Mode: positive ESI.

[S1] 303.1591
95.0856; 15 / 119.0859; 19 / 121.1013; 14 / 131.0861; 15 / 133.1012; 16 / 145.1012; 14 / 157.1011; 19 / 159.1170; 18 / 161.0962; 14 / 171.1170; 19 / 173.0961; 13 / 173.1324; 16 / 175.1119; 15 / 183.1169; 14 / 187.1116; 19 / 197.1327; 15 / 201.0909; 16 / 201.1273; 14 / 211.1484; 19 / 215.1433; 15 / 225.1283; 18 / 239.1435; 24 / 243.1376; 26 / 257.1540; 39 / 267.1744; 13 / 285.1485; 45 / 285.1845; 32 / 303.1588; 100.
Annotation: Ion formula C18H23O4+; adduct and structure open. Confidence 1.00. Observed at 510 s.

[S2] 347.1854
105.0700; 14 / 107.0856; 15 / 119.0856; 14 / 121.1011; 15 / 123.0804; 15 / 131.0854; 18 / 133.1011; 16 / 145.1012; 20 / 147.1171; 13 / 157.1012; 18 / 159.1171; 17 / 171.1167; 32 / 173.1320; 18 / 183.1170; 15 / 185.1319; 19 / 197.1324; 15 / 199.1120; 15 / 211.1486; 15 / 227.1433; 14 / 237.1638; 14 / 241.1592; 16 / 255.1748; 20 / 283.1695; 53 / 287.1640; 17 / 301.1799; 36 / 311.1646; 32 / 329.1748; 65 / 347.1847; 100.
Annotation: Ion formula C20H27O5+; adduct and structure open. Confidence 1.00. Observed at 513 s.

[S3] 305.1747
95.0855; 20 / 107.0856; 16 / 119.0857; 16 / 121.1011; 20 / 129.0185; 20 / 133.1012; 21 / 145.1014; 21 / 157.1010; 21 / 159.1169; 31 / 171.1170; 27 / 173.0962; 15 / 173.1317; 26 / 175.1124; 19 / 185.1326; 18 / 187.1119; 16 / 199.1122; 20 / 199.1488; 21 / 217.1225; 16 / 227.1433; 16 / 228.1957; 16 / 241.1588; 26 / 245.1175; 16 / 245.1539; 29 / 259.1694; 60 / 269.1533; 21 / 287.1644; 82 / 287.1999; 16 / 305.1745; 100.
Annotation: Ion formula C18H25O4+; adduct and structure open. Confidence 1.00. Observed at 513 s.

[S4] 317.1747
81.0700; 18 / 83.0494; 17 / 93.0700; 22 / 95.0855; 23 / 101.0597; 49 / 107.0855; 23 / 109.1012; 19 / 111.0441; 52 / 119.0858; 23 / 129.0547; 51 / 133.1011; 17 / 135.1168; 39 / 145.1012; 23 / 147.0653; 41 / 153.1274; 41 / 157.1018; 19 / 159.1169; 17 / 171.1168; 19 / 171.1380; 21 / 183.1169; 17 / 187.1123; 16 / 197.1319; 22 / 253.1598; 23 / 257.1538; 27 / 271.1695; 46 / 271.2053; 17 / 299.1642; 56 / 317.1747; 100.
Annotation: Ion formula C19H25O4+; adduct and structure open. Confidence 0.98. Observed at 514 s.

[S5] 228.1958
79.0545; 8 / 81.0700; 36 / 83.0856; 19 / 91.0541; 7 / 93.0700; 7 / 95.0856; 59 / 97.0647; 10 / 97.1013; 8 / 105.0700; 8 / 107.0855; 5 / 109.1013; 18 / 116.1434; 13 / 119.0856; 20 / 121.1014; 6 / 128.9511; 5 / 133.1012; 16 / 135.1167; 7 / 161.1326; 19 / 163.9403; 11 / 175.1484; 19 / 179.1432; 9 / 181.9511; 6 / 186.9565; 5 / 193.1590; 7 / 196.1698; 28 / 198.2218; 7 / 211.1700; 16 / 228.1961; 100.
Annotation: Ion formula C13H26NO2+; adduct and structure open. Confidence 1.00. Observed at 517 s.

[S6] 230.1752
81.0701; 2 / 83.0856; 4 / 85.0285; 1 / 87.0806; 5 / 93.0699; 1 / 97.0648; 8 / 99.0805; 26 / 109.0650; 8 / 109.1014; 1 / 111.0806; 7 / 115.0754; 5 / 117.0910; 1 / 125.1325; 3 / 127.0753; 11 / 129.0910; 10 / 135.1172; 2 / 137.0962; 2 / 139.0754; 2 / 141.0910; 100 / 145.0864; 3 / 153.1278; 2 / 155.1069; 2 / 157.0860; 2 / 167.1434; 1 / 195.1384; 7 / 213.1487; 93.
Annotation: Likely formula C12H20O3 ([M+NH4]+, ion C12H24NO3+). Confidence 0.94. Observed at 517 s.

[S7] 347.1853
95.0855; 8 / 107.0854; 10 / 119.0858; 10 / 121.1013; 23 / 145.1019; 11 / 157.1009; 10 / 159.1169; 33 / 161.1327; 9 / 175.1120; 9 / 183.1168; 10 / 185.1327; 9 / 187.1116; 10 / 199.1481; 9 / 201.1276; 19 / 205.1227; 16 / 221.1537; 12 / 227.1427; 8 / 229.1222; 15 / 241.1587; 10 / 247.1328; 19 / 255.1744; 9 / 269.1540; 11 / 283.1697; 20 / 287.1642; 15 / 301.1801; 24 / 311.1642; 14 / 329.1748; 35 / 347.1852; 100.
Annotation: Ion formula C20H27O5+; adduct and structure open. Confidence 1.00. Observed at 519 s.

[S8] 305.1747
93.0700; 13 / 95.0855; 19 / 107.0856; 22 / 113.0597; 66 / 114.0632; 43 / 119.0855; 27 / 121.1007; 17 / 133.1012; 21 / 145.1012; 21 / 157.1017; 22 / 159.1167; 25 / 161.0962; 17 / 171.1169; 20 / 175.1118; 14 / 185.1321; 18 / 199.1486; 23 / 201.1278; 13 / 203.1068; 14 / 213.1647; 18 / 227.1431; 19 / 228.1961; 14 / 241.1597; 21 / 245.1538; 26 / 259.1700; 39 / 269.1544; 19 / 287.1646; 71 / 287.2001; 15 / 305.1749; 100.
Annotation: Assigned ions: 287.1646 C18H23O3+, 259.1700 C17H23O2+, 119.0855 C9H11+, 113.0597 C6H9O2+. Ion formula C18H25O4+; adduct and structure open. Confidence 0.99. Observed at 520 s.

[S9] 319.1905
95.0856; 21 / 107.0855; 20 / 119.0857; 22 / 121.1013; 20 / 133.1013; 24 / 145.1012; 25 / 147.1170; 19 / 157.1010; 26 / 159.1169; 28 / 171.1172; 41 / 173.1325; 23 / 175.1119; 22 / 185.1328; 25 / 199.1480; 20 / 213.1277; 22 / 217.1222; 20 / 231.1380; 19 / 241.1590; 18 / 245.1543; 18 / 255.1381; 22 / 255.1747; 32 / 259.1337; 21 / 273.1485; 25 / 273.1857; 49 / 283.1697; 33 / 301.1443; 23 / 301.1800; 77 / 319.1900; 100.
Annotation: Fragments: 301.1800 C19H25O3+, 273.1857 C18H25O2+, 171.1172 C13H15+. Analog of parthenolide (C=C1C(=O)OC2C1CCC(C)=CCCC1(C)OC21); mass difference +70.0419, +C4H6O. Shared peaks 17, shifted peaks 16. So [M+H]+ of C19H26O4. The formula is firmer than the structure. Observed at 520 s.

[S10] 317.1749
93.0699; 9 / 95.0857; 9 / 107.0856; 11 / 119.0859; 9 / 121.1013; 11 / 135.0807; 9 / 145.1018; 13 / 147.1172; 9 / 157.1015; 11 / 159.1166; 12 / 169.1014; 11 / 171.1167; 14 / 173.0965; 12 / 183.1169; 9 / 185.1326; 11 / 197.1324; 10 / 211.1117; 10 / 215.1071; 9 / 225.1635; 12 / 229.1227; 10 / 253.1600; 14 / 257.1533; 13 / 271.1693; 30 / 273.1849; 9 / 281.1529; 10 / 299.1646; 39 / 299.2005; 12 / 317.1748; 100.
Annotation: Ion formula C19H25O4+; adduct and structure open. Confidence 1.00. Observed at 520 s.

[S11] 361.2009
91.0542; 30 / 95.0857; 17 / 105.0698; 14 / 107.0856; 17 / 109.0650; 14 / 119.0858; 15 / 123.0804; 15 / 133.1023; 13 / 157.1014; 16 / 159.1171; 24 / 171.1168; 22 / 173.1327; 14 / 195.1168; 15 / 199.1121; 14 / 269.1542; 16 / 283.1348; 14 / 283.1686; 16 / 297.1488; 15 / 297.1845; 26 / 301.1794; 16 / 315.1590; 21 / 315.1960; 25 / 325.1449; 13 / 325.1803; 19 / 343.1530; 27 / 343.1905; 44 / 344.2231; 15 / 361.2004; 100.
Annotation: Ion formula C21H29O5+; adduct and structure open. Confidence 1.00. Observed at 523 s.

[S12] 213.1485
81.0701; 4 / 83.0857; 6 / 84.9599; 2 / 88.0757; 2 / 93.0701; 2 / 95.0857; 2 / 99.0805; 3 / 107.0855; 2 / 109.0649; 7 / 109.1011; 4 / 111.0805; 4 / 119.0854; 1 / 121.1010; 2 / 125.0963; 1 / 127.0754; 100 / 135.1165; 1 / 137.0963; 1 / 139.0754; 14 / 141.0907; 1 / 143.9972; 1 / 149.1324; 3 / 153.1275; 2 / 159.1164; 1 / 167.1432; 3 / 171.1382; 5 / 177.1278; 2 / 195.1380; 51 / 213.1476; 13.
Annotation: Fragment formulas: 195.1380 C12H19O2+, 139.0754 C8H11O2+, 127.0754 C7H11O2+, 109.0649 C7H9O+. Ion formula C12H21O3+; adduct and structure open. Confidence 1.00. Observed at 523 s.

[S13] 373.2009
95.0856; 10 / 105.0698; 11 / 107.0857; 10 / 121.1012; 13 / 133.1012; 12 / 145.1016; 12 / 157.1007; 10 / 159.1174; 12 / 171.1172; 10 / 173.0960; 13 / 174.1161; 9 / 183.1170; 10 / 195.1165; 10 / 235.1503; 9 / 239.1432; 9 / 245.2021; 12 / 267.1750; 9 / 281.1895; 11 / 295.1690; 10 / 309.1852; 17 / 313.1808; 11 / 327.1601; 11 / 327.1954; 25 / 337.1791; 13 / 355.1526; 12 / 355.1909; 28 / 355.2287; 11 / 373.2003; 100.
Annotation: Ion formula probably C22H29O5+. Confidence 0.89. Observed at 524 s.

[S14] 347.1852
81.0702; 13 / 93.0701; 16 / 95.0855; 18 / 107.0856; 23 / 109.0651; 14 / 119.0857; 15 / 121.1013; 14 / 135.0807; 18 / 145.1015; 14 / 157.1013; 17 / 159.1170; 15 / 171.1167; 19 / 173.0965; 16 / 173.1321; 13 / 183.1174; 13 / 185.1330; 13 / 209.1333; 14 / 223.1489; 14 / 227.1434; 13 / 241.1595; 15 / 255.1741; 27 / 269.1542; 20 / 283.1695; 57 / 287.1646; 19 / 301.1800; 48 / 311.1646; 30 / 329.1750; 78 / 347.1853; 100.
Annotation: Main product ions: 329.1750 C20H25O4+, 311.1646 C20H23O3+, 301.1800 C19H25O3+, 283.1695 C19H23O2+, 255.1741 C18H23O+, 107.0856 C8H11+. Ion formula C20H27O5+; adduct and structure open. Confidence 1.00. Observed at 525 s.

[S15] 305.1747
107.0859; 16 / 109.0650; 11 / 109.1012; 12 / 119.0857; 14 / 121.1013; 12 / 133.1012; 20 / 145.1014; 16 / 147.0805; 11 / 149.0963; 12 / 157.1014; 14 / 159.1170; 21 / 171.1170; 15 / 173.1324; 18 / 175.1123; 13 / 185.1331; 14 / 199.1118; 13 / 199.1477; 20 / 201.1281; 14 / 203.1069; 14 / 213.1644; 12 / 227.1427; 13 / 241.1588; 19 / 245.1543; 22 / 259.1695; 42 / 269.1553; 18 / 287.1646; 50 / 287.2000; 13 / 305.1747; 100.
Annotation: Fragment formulas: 287.1646 C18H23O3+, 259.1695 C17H23O2+, 245.1543 C16H21O2+, 159.1170 C12H15+. Ion formula C18H25O4+; adduct and structure open. Confidence 1.00. Observed at 526 s.

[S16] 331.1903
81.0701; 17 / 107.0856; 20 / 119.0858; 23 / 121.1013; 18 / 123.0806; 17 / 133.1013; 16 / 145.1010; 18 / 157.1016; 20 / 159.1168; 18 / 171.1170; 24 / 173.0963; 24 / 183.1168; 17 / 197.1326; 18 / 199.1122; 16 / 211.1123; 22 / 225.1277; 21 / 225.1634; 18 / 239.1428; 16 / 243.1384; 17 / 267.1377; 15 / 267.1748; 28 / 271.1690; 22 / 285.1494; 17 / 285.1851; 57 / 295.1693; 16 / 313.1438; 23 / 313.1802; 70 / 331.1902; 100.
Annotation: Assigned ions: 313.1802 C20H25O3+, 285.1851 C19H25O2+, 267.1748 C19H23O+, 171.1170 C13H15+. Ion formula C20H27O4+; adduct and structure open. Confidence 1.00. Observed at 527 s.

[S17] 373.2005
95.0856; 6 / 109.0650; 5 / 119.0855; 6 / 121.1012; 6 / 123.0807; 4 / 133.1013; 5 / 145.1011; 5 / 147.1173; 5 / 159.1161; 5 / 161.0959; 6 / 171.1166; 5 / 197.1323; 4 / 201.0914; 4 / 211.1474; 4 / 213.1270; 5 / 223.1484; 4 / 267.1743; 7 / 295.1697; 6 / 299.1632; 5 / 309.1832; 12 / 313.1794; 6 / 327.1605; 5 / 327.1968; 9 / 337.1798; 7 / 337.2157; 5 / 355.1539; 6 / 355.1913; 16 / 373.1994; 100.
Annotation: Fragments: 355.1913 C22H27O4+, 337.1798 C22H25O3+, 313.1794 C20H25O3+, 295.1697 C20H23O2+, 267.1743 C19H23O+, 119.0855 C9H11+. Ion formula C22H29O5+; adduct and structure open. Confidence 1.00. Observed at 529 s.
Candidates for C22H28O5 [M+H]+, with the chance of each: 0.12 meprednisone, CC1CC2C3CCC4=CC(=O)C=CC4(C)C3C(=O)CC2(C)C1(O)C(=O)CO | 0.88 other

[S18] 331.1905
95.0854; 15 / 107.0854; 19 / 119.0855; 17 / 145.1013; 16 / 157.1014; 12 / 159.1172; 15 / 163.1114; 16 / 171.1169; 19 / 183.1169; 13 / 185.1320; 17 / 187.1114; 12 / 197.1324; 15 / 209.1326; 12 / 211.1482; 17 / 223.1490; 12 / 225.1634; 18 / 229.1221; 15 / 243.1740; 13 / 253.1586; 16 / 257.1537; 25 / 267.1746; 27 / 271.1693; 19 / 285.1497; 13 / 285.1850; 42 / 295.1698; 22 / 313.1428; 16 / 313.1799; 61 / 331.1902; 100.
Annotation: Ion formula C20H27O4+; adduct and structure open. Confidence 1.00. Observed at 533 s.

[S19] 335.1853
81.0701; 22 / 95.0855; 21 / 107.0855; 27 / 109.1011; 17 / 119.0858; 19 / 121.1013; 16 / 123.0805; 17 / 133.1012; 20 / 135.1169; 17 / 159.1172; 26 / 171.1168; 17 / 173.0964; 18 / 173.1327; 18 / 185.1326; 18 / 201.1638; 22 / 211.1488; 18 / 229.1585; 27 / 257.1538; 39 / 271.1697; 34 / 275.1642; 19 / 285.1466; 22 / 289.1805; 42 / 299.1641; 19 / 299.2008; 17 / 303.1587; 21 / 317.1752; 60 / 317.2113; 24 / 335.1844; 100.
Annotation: Fragment formulas: 317.1752 C19H25O4+, 289.1805 C18H25O3+, 257.1538 C17H21O2+. Ion formula C19H27O5+; adduct and structure open. Confidence 1.00. Observed at 534 s.

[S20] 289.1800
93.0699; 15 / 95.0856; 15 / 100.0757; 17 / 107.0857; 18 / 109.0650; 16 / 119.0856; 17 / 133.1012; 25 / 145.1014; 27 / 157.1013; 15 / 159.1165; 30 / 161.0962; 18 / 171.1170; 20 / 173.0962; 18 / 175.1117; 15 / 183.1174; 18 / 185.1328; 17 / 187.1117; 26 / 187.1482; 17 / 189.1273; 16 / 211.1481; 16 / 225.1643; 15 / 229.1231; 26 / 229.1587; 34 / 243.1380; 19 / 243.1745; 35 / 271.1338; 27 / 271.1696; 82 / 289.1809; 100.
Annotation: Ion formula C18H25O3+; adduct and structure open. Confidence 0.99. Observed at 535 s.

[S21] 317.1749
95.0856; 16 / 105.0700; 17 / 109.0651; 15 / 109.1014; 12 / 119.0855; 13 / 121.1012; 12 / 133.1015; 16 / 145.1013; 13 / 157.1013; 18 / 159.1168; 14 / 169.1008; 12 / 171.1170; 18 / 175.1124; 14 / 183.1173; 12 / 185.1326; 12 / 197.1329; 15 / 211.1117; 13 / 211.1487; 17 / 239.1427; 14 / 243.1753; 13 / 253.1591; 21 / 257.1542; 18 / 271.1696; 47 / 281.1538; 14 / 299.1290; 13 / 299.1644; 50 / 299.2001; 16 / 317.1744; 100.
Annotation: Ion formula C19H25O4+; adduct and structure open. Confidence 1.00. Observed at 535 s.

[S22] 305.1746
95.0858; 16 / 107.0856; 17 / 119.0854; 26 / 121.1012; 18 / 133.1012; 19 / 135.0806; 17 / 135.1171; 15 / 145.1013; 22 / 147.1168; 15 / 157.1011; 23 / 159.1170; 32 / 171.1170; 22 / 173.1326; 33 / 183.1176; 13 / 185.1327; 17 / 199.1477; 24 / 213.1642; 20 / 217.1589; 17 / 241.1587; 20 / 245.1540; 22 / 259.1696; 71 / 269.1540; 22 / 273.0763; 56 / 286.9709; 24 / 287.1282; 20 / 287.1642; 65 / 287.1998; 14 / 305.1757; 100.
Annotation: Ion formula C18H25O4+; adduct and structure open. Confidence 1.00. Observed at 538 s.

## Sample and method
Source given for the study: environmental samples
MS platform: Q Exactive
Sample: setting: AMZ; extract: solid phase extraction (PPL), methanol; latitude and longitude as deposited: 18.50 N, 108.50 W; material: dissolved organic matter from seawater (PPL extract); method: C18 reverse phase, Q Exactive, positive ESI
Title: Lab ETNP 2017 and 2018
Keywords: DOM, marine metabolomes
Repository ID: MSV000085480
